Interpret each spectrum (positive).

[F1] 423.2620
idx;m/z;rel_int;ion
1;70.066;10000;C4H8N+
2;84.082;1027;C5H10N+
3;86.097;2542;C5H12N+
4;98.061;865;C5H8NO+
5;116.071;1770;C5H10NO2+
6;126.056;1404;C6H8NO2+
7;183.150;4883;C10H19N2O+
8;211.145;2908;C11H19N2O2+
9;213.124;6021;C10H17N2O3+
10;310.177;3738;C15H24N3O4+
What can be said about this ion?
Ion C21H35N4O5+, likely [M+H]+ of C21H34N4O5; structure open. RT 9.2 min.
Candidates for C21H34N4O5 [M+H]+, with the chance of each: 12% CC(C)CC(N)C(=O)N1CCCC1C(=O)N1CCCC1C(=O)N1CCCC1C(=O)O (in silico); 9% CCC(C)C(N)C(=O)N1CCCC1C(=O)N1CCCC1C(=O)N1CCCC1C(=O)O (in silico); 79% something else

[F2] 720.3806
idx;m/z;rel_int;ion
1;84.045;1133;C4H6NO+
2;86.097;10000;C5H12N+
3;126.055;5181;C6H8NO2+
4;172.072;1929;C6H10N3O3+
5;199.181;6064;C11H23N2O+
6;204.087;2549;C8H14NO5+
7;227.176;3230;C12H23N2O2+
8;256.094;2211;C10H14N3O5+
9;273.120;4832;
10;369.178;1094;
What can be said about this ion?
Ion C30H54N7O13+, likely [M+H]+ of C30H53N7O13; structure open. Likely class: Polypeptides. RT 9.3 min.

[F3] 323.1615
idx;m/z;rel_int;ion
1;70.066;356;
2;84.082;319;
3;88.040;308;
4;122.072;1044;
5;123.080;383;
6;145.029;646;C9H5O2+
7;152.992;339;
8;167.093;343;
9;177.055;10000;C10H9O3+
10;182.014;1207;
Which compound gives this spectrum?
Ion C16H23N2O5+, likely [M+H]+ of C16H22N2O5; structure open. Likely class: Cinnamic acids and derivatives. RT 9.3 min.
Candidates for C16H22N2O5 [M+H]+, with the chance of each: 12% Feruloyl lysine, COc1cc(C=CC(=O)NCCCCC(N)C(=O)O)ccc1O (in silico); 3% COc1cc(C=CC(=O)NC(CCCCN)C(=O)O)ccc1O (in silico); 85% something else

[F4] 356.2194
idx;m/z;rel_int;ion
1;70.066;445;C4H8N+
2;72.082;283;C4H10N+
3;84.082;407;C5H10N+
4;110.072;883;C5H8N3+
5;114.067;1210;C4H8N3O+
6;116.071;296;
7;156.077;924;C6H10N3O2+
8;310.213;1439;C16H28N3O3+
9;320.162;245;
10;356.219;10000;C17H30N3O5+ precursor
Annotation?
Best ion formula, uncertain: C17H30N3O5+. Another ion of the same compound would help confirm this. RT 9.3 min.

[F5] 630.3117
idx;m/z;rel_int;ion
1;70.066;7798;C4H8N+
2;86.097;1530;C5H12N+
3;199.109;6025;C9H15N2O3+
4;200.140;4834;C9H18N3O2+
5;227.103;10000;C10H15N2O4+
6;228.135;1301;C10H18N3O3+
7;270.110;1886;C11H16N3O5+
8;284.125;2776;C12H18N3O5+
9;385.173;1353;
10;403.184;4971;C16H27N4O8+
Annotation?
Ion C26H44N7O11+, likely [M+H]+ of C26H43N7O11; structure open. RT 9.3 min.

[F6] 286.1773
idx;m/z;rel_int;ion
1;70.066;2554;C4H8N+
2;72.082;460;C4H10N+
3;84.082;1115;C5H10N+
4;86.097;2460;C5H12N+
5;110.072;433;C5H8N3+
6;116.071;10000;C5H10NO2+
7;143.118;3894;C7H15N2O+
8;168.103;502;C9H14NO2+
9;171.113;578;C8H15N2O2+
10;185.129;443;C9H17N2O2+
Which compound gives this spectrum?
Ion C13H24N3O4+, likely [M+H]+ of C13H23N3O4; structure open. RT 9.4 min.
Candidates for C13H23N3O4 [M+H]+, with the chance of each: 51% Ala-Val-Pro, CC(N)C(=O)NC(C(=O)N1CCCC1C(=O)O)C(C)C; 4% Val-Ala-Pro, CC(NC(=O)C(N)C(C)C)C(=O)N1CCCC1C(=O)O; 4% CC(C)CC(N)C(=O)NCC(=O)N1CCCC1C(=O)O; 41% something else

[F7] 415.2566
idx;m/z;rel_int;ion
1;70.066;4502;C4H8N+
2;72.082;437;C4H10N+
3;84.082;629;C5H10N+
4;86.097;510;C5H12N+
5;116.071;561;C5H10NO2+
6;173.129;2042;C8H17N2O2+
7;199.109;484;C9H15N2O3+
8;201.124;364;
9;215.140;10000;C10H19N2O3+
10;227.103;343;
Identity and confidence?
Ion C19H35N4O6+, likely [M+H]+ of C19H34N4O6; structure open. RT 9.4 min.
Candidates for C19H34N4O6 [M+H]+, with the chance of each: 8% CCC(C)C(NC(=O)C(N)CO)C(=O)N1CCCC1C(=O)NC(C(=O)O)C(C)C (in silico); 4% CC(C)CC(NC(=O)C(N)CO)C(=O)N1CCCC1C(=O)NC(C(=O)O)C(C)C (in silico); 88% something else

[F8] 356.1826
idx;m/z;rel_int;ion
1;70.066;6364;C4H8N+
2;72.082;4700;C4H10N+
3;84.082;6337;C5H10N+
4;86.097;4629;C5H12N+
5;110.072;4372;C5H8N3+
6;114.067;10000;C4H8N3O+
7;116.071;5105;C5H10NO2+
8;156.077;3940;C6H10N3O2+
9;310.214;4034;
10;356.182;8427;C16H26N3O6+ precursor
Best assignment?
The ion is C16H26N3O6+. RT 9.5 min.

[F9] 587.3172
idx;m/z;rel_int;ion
1;70.066;2896;C4H8N+
2;86.097;4985;C5H12N+
3;101.072;2646;C4H9N2O+
4;143.118;9937;C7H15N2O+
5;171.113;10000;C8H15N2O2+
6;186.088;6685;C7H12N3O3+
7;215.103;2751;C9H15N2O4+
8;232.130;4023;C9H18N3O4+
9;245.162;2837;C10H21N4O3+
10;283.105;2068;
What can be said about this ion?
Ion C24H43N8O9+, likely [M+H]+ of C24H42N8O9; structure open. Likely class: Carboxylic acids and derivatives. RT 9.5 min.

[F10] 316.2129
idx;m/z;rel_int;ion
1;62.061;442;C2H8NO+
2;70.066;342;
3;84.082;548;C5H10N+
4;86.097;250;
5;102.092;10000;C5H12NO+
6;116.071;764;C5H10NO2+
7;123.117;2013;C9H15+
8;128.108;315;
9;173.129;388;
10;316.213;4475;C16H30NO5+ precursor
What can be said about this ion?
Ion C16H30NO5+, likely [M+H]+ of C16H29NO5; structure open. RT 9.5 min.
Candidates for C16H29NO5 [M+H]+, with the chance of each: 10% COC(=O)CCC(=O)OCCN1C(C)(C)CC(O)CC1(C)C; 4% CC1(C)CC(OC(=O)CCCC(=O)O)CC(C)(C)N1CCO (in silico); 4% COC(=O)CCC(=O)OC1CC(C)(C)N(CCO)C(C)(C)C1 (in silico); 82% something else

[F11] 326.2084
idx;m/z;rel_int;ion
1;70.066;7876;C4H8N+
2;74.061;739;C3H8NO+
3;84.082;1917;C5H10N+
4;86.097;3096;C5H12N+
5;116.071;4070;C5H10NO2+
6;118.087;871;C5H12NO2+
7;130.087;1022;C6H12NO2+
8;183.150;10000;C10H19N2O+
9;211.145;3650;C11H19N2O2+
10;229.155;769;C11H21N2O3+
Which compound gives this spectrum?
Ion C16H28N3O4+, likely [M+H]+ of C16H27N3O4; structure open. RT 9.5 min.
Candidates for C16H27N3O4 [M+H]+, with the chance of each: 8% Pro-Ile-Pro, CCC(C)C(NC(=O)C1CCCN1)C(=O)N1CCCC1C(=O)O; 8% Ile-Pro-Pro, CCC(C)C(N)C(=O)N1CCCC1C(=O)N1CCCC1C(=O)O; 84% something else

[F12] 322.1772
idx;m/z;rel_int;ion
1;70.066;529;C4H8N+
2;84.082;688;C5H10N+
3;86.097;391;
4;116.071;460;C5H10NO2+
5;122.072;446;C6H8N3+
6;138.092;2507;C8H12NO+
7;168.066;2681;C8H10NO3+
8;181.098;10000;C9H13N2O2+
9;182.014;503;
10;185.093;3210;C8H13N2O3+
Identity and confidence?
Best ion formula, uncertain: C16H24N3O4+. RT 9.5 min.

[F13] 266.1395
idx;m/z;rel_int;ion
1;70.066;941;C4H8N+
2;84.082;1799;C5H10N+
3;116.071;706;C5H10NO2+
4;120.081;691;C8H10N+
5;136.062;1147;
6;213.092;984;C14H13O2+
7;231.102;1177;C14H15O3+
8;234.113;615;C13H16NO3+
9;249.113;611;C14H17O4+
10;266.140;10000;C14H20NO4+ precursor
Which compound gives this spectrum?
The ion is C14H20NO4+. RT 9.6 min.

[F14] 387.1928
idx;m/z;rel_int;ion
1;60.082;10000;C3H10N+
2;107.050;4619;C7H7O+
3;121.065;4329;C8H9O+
4;136.076;2136;C8H10NO+
5;162.055;4224;C9H8NO2+
6;208.061;4548;C10H10NO4+
7;222.077;7217;C11H12NO4+
8;300.124;2812;C17H18NO4+
9;328.119;1906;C18H18NO5+
10;387.192;7388;C21H27N2O5+ precursor
Identity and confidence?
Ion C21H27N2O5+, likely [M]+ of C21H27N2O5; structure open. RT 9.6 min.
Candidates for C21H27N2O5 [M]+, with the chance of each: 22% C[N+](C)(C)C(Cc1ccc(O)cc1)C(=O)NC(Cc1ccc(O)cc1)C(=O)O (in silico); 78% something else

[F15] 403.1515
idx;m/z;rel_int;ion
1;70.066;3843;C4H8N+
2;72.082;2876;C4H10N+
3;84.082;3447;C5H10N+
4;86.097;2856;C5H12N+
5;116.071;2715;C5H10NO2+
6;156.077;3083;
7;269.130;6826;C16H17N2O2+
8;311.140;3030;C18H19N2O3+
9;315.135;6406;C17H19N2O4+
10;357.146;10000;C19H21N2O5+
Which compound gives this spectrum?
Ion C20H23N2O7+, likely [M+H]+ of C20H22N2O7; structure open. Likely class: Carboxylic acids and derivatives. RT 9.6 min.

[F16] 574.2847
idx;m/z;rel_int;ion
1;86.097;4270;C5H12N+
2;87.056;1377;C3H7N2O+
3;88.040;1729;C3H6NO2+
4;155.118;1225;C8H15N2O+
5;183.113;2167;C9H15N2O2+
6;200.139;10000;
7;211.108;2612;C8H13N5O2+•
8;228.134;4114;C8H16N6O2+•
9;230.077;1952;C6H10N6O4+•
10;284.124;2290;
Which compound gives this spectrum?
Ion C23H40N7O10+, likely [M+H]+ of C23H39N7O10; structure open. RT 9.6 min.

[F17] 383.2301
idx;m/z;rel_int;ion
1;70.066;6572;C4H8N+
2;84.082;1982;C5H10N+
3;86.097;1379;C5H12N+
4;116.071;1368;C5H10NO2+
5;127.087;10000;C6H11N2O+
6;130.087;892;C6H12NO2+
7;155.082;6621;C7H11N2O2+
8;173.129;887;C8H17N2O2+
9;229.156;1603;C11H21N2O3+
10;252.074;1985;
Which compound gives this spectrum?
Ion C18H31N4O5+, likely [M+H]+ of C18H30N4O5; structure open. RT 9.6 min.

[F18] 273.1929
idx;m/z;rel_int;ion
1;84.082;605;C5H10N+
2;86.097;536;C5H12N+
3;100.076;751;C5H10NO+
4;142.098;792;C6H12N3O+
5;160.109;7251;C6H14N3O2+
6;168.139;699;C10H18NO+
7;213.161;1022;C11H21N2O2+
8;214.144;5010;C11H20NO3+
9;256.167;734;C12H22N3O3+
10;273.193;10000;C12H25N4O3+ precursor
What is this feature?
Ion C12H25N4O3+, likely [M+H]+ of C12H24N4O3; structure open. RT 9.6 min.
Candidates for C12H24N4O3 [M+H]+, with the chance of each: 18% CCC(C)C(NC(=O)CCCCNC(=N)N)C(=O)O (in silico); 4% CC(C)CC(NC(=O)CCCCNC(=N)N)C(=O)O (in silico); 78% something else

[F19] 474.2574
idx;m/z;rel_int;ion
1;70.066;5298;C4H8N+
2;84.082;2188;C5H10N+
3;86.097;10000;C5H12N+
4;87.056;2035;C3H7N2O+
5;102.056;2201;C4H8NO2+
6;114.067;5444;C4H8N3O+
7;199.072;2174;C8H11N2O4+
8;216.099;6519;C8H14N3O4+
9;226.083;3225;C9H12N3O4+
10;244.094;7358;C9H14N3O5+
What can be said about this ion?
Ion C20H36N5O8+, likely [M+H]+ of C20H35N5O8; structure open. Likely class: Polypeptides. RT 9.6 min.
Candidates for C20H35N5O8 [M+H]+, with the chance of each: 10% CC(C)CC(NC(=O)C(CCC(=O)O)NC(=O)C(N)CC(N)=O)C(=O)NC(C(=O)O)C(C)C (in silico); 3% CCC(C)C(NC(=O)C(CCC(=O)O)NC(=O)C(N)CC(N)=O)C(=O)NC(C(=O)O)C(C)C (in silico); 87% something else

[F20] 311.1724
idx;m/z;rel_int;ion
1;70.066;1759;C4H8N+
2;84.082;2261;C5H10N+
3;86.097;927;C5H12N+
4;116.071;1356;C5H10NO2+
5;152.071;785;C8H10NO2+
6;177.067;3852;C9H9N2O2+
7;194.093;2850;C9H12N3O2+
8;248.140;8308;C13H18N3O2+
9;276.135;1199;C14H18N3O3+
10;294.146;10000;C14H20N3O4+
Best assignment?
The ion is C14H23N4O4+. RT 9.6 min.

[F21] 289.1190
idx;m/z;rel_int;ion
1;70.066;2255;C4H8N+
2;84.082;3188;C5H10N+
3;86.097;1588;C5H12N+
4;116.071;1364;C5H10NO2+
5;229.098;1614;C13H13N2O2+
6;230.101;2100;
7;243.114;1844;C14H15N2O2+
8;272.093;3579;C15H14NO4+
9;272.124;1631;
10;289.121;10000;C15H17N2O4+ precursor
Identity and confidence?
Ion C15H17N2O4+, likely [M+H]+ of C15H16N2O4; structure open. RT 9.6 min.

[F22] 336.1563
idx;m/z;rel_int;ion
1;70.066;993;C4H8N+
2;84.082;10000;C5H10N+
3;86.097;1053;C5H12N+
4;130.087;2581;C6H12NO2+
5;234.124;1794;C12H16N3O2+
6;273.124;3706;C15H17N2O3+
7;300.135;1443;C16H18N3O3+
8;301.119;845;C16H17N2O4+
9;319.130;1677;C16H19N2O5+
10;336.157;861;C16H22N3O5+ precursor
Which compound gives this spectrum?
Ion C16H22N3O5+, likely [M+H]+ of C16H21N3O5; structure open. RT 9.7 min.
Candidates for C16H21N3O5 [M+H]+, with the chance of each: 5% NCCCCC(NC(=O)C(=O)NC=Cc1ccc(O)cc1)C(=O)O (in silico); 3% NCCCCC(NC(=O)CC1(O)C(=O)Nc2ccccc21)C(=O)O (in silico); 3% NCCCCC(NC(=O)CC1C(=O)Nc2c(O)cccc21)C(=O)O (in silico); 89% something else

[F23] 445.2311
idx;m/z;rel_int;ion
1;70.066;10000;C4H8N+
2;72.082;4800;C4H10N+
3;84.082;3149;C5H10N+
4;86.097;9502;C5H12N+
5;116.071;4185;C5H10NO2+
6;199.181;3018;C11H23N2O+
7;201.088;3364;C8H13N2O4+
8;201.124;4092;C9H17N2O3+
9;217.119;5742;C9H17N2O4+
10;359.030;2267;
Best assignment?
Ion C19H33N4O8+, likely [M+H]+ of C19H32N4O8; structure open. RT 9.7 min.

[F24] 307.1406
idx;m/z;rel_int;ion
1;70.066;449;C4H8N+
2;84.082;386;C5H10N+
3;116.071;253;
4;230.081;2375;
5;248.092;6489;
6;265.119;1851;C13H17N2O4+
7;272.104;966;C14H14N3O3+
8;290.114;7603;C14H16N3O4+
9;291.118;282;
10;307.141;10000;C14H19N4O4+ precursor
Which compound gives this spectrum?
Best ion formula, uncertain: C14H19N4O4+. Another ion of the same compound would help confirm this. RT 9.7 min.

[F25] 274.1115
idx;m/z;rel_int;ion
1;70.066;2297;C4H8N+
2;84.082;3225;C5H10N+
3;119.050;9224;C8H7O+
4;133.065;3721;C9H9O+
5;137.060;2334;C8H9O2+
6;151.076;10000;C9H11O2+
7;161.060;5640;C10H9O2+
8;179.071;5327;C10H11O3+
9;197.082;3450;C10H13O4+
10;257.086;3865;C12H17O4S+
What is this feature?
Best ion formula, uncertain: C12H20NO4S+. RT 9.7 min.

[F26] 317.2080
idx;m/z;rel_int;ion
1;70.066;905;C4H8N+
2;84.082;10000;C5H10N+
3;85.040;2083;C3H5N2O+
4;129.103;6899;C6H13N2O+
5;130.087;2412;C6H12NO2+
6;147.113;3391;C6H15N2O2+
7;254.176;1289;C14H24NO3+
8;281.187;3516;C15H25N2O3+
9;300.124;2959;
10;317.208;8574;C15H29N2O5+ precursor
What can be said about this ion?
Ion C15H29N2O5+, likely [M+H]+ of C15H28N2O5; structure open. RT 9.7 min.
Candidates for C15H28N2O5 [M+H]+, with the chance of each: 13% 9-[[(1S)-5-amino-1-carboxypentyl]amino]-9-oxononanoic acid, NCCCCC(NC(=O)CCCCCCCC(=O)O)C(=O)O (in silico); 8% 9-[[(5S)-5-amino-5-carboxypentyl]amino]-9-oxononanoic acid, NC(CCCCNC(=O)CCCCCCCC(=O)O)C(=O)O; 79% something else

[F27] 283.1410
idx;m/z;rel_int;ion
1;70.066;2325;C4H8N+
2;72.082;1371;C4H10N+
3;84.082;2788;C5H10N+
4;114.103;1685;C5H12N3+
5;136.062;2739;
6;178.087;2144;C10H12NO2+
7;180.102;3220;C10H14NO2+
8;222.125;2588;C11H16N3O2+
9;266.115;5210;C12H16N3O4+
10;283.141;10000;C12H19N4O4+ precursor
What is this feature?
Best ion formula, uncertain: C12H19N4O4+. RT 9.7 min.

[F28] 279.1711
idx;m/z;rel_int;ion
1;57.071;578;C4H9+
2;70.066;851;C4H8N+
3;84.082;1304;C5H10N+
4;86.097;928;C5H12N+
5;103.124;393;
6;116.071;723;C5H10NO2+
7;145.029;513;C9H5O2+
8;149.024;3938;C8H5O3+
9;177.055;10000;C10H9O3+
10;279.171;1186;C15H23N2O3+ precursor
Identity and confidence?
Ion C15H23N2O3+, likely [M+H]+ of C15H22N2O3; structure open. RT 9.7 min.
Candidates for C15H22N2O3 [M+H]+, with the chance of each: 22% Feruloylcadaverine, COc1cc(C=CC(=O)NCCCCCN)ccc1O; 78% something else

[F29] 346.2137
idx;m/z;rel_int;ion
1;70.066;1897;C4H8N+
2;72.082;1077;C4H10N+
3;84.082;1737;C5H10N+
4;86.097;1418;C5H12N+
5;110.072;3799;C5H8N3+
6;116.071;1324;C5H10NO2+
7;137.097;1018;C9H13O+
8;156.077;10000;C6H10N3O2+
9;300.208;1063;C18H26N3O+
10;346.214;7373;C19H28N3O3+ precursor
What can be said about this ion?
Ion C19H28N3O3+, likely [M+H]+ of C19H27N3O3; structure open. RT 9.7 min.

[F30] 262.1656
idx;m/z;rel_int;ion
1;70.066;823;C4H8N+
2;88.040;367;
3;116.071;10000;C5H10NO2+
4;120.081;6958;C8H10N+
5;182.154;491;C11H20NO+
6;184.133;4387;C10H18NO2+
7;202.144;434;C10H20NO3+
8;226.144;1053;C12H20NO3+
9;244.155;258;
10;262.165;1241;C12H24NO5+ precursor
Identity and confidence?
Ion C12H24NO5+, likely [M+H]+ of C12H23NO5; structure open. RT 9.7 min.

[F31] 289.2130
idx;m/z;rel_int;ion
1;70.066;1689;C4H8N+
2;72.082;2615;C4H10N+
3;84.082;2308;C5H10N+
4;86.097;834;C5H12N+
5;116.071;1082;C5H10NO2+
6;253.192;1653;C14H25N2O2+
7;254.176;732;C14H24NO3+
8;271.203;964;C14H27N2O3+
9;272.187;7368;C14H26NO4+
10;289.213;10000;C14H29N2O4+ precursor
What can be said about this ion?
The ion is C14H29N2O4+. RT 9.7 min.

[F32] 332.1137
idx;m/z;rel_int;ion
1;70.066;2266;C4H8N+
2;72.082;2939;C4H10N+
3;84.082;2206;C5H10N+
4;86.097;4614;C5H12N+
5;116.071;1779;C5H10NO2+
6;173.129;2085;
7;223.076;2554;C15H11O2+
8;240.103;1719;C15H14NO2+
9;269.082;10000;C16H13O4+
10;286.108;5674;C16H16NO4+
Identity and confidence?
Ion C17H18NO6+, likely [M+H]+ of C17H17NO6; structure open. RT 9.7 min.
Candidates for C17H17NO6 [M+H]+, with the chance of each: 15% NC(Cc1ccc(O)c(-c2cc(CC(=O)O)ccc2O)c1)C(=O)O (in silico); 85% something else

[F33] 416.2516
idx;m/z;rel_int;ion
1;70.066;4543;C4H8N+
2;72.082;6709;C4H10N+
3;86.097;9668;C5H12N+
4;129.103;7246;C6H13N2O+
5;175.108;6475;C7H15N2O3+
6;196.145;10000;C10H18N3O+
7;197.129;8511;C10H17N2O2+
8;200.140;3450;C9H18N3O2+
9;214.156;6230;C10H20N3O2+
10;224.140;4141;C11H18N3O2+
What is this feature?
Ion C18H34N5O6+, likely [M+H]+ of C18H33N5O6; structure open. RT 9.8 min.

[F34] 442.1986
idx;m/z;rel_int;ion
1;70.066;953;C4H8N+
2;72.082;810;C4H10N+
3;119.073;1481;C8H9N+•
4;254.118;1594;C16H16NO2+
5;269.129;4248;C16H17N2O2+
6;298.108;1925;C17H16NO4+
7;315.135;10000;C17H19N2O4+
8;369.182;1066;C21H25N2O4+
9;379.166;717;C22H23N2O4+
10;414.204;1256;C22H28N3O5+
What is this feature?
Ion C23H28N3O6+, likely [M+H]+ of C23H27N3O6; structure open. RT 9.8 min.
Candidates for C23H27N3O6 [M+H]+, with the chance of each: 17% CC(C)C1NC(=O)C(N)Cc2ccc(O)c(c2)Oc2ccc(cc2)CC(C(=O)O)NC1=O (in silico); 83% something else

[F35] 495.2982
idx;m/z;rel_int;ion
1;70.066;418;C4H8N+
2;84.082;486;C5H10N+
3;86.097;457;C5H12N+
4;122.072;460;C6H8N3+
5;267.110;391;C11H15N4O4+
6;421.214;358;C25H29N2O4+
7;452.256;1437;C26H34N3O4+
8;466.272;3694;C27H36N3O4+
9;478.272;806;C28H36N3O4+
10;495.298;10000;C28H39N4O4+ precursor
What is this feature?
Ion C28H39N4O4+, likely [M+H]+ of C28H38N4O4; structure open. RT 9.8 min.
Candidates for C28H38N4O4 [M+H]+, with the chance of each: 11% O=C1CC2NCCCNCCCCN(CCCN1)C(=O)CCc1ccc(O)c(c1)Oc1ccc2cc1 (in silico); 4% O=C1CC(c2ccc(O)cc2)NCCCNCCCCN(C(=O)C=Cc2ccc(O)cc2)CCCN1; 3% O=C1CC2NCCCNCCCCN(CCCN1)C(=O)C(Cc1ccc(O)cc1)c1cc2ccc1O (in silico); 82% something else

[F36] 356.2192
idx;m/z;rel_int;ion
1;70.066;1190;C4H8N+
2;72.082;499;C4H10N+
3;84.082;2491;C5H10N+
4;86.097;893;C5H12N+
5;97.029;592;C5H5O2+
6;110.072;693;C5H8N3+
7;116.071;945;C5H10NO2+
8;130.087;502;C6H12NO2+
9;310.214;2231;C16H28N3O3+
10;356.220;10000;C17H30N3O5+ precursor
What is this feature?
Best ion formula, uncertain: C17H30N3O5+. RT 9.9 min.

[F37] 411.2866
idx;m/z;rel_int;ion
1;58.066;2959;C3H8N+
2;70.066;3989;C4H8N+
3;72.082;7363;C4H10N+
4;84.082;2448;C5H10N+
5;159.092;5454;C10H11N2+
6;259.109;3066;
7;269.155;3052;
8;358.239;3079;C22H32NO3+
9;375.265;10000;C22H35N2O3+
10;393.276;4280;C22H37N2O4+
Which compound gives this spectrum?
Ion C22H39N2O5+, likely [M+H]+ of C22H38N2O5; structure open. RT 9.9 min.

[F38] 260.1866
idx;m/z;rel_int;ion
1;56.051;604;C3H6N+
2;74.061;10000;C3H8NO+
3;84.045;341;
4;84.082;418;C5H10N+
5;86.097;1367;C5H12N+
6;130.050;276;
7;132.102;1185;C6H14NO2+
8;198.113;275;
9;242.176;315;
10;260.187;980;C13H26NO4+ precursor
Best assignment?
The ion is C13H26NO4+. Likely class: Carboxylic acids and derivatives. RT 9.9 min.

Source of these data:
Source: Mus musculus
Mass spectrometer: Q-Exactive
Preparation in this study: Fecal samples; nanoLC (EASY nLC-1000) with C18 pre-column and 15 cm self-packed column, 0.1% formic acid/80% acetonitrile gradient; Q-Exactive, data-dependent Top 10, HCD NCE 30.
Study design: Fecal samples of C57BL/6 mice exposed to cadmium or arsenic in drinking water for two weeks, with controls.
Time: 2 weeks exposure
Material: feces
Medium: drinking water
Strain: C57BL/6
Method: nanoLC Q-Exactive positive DDA
Dataset: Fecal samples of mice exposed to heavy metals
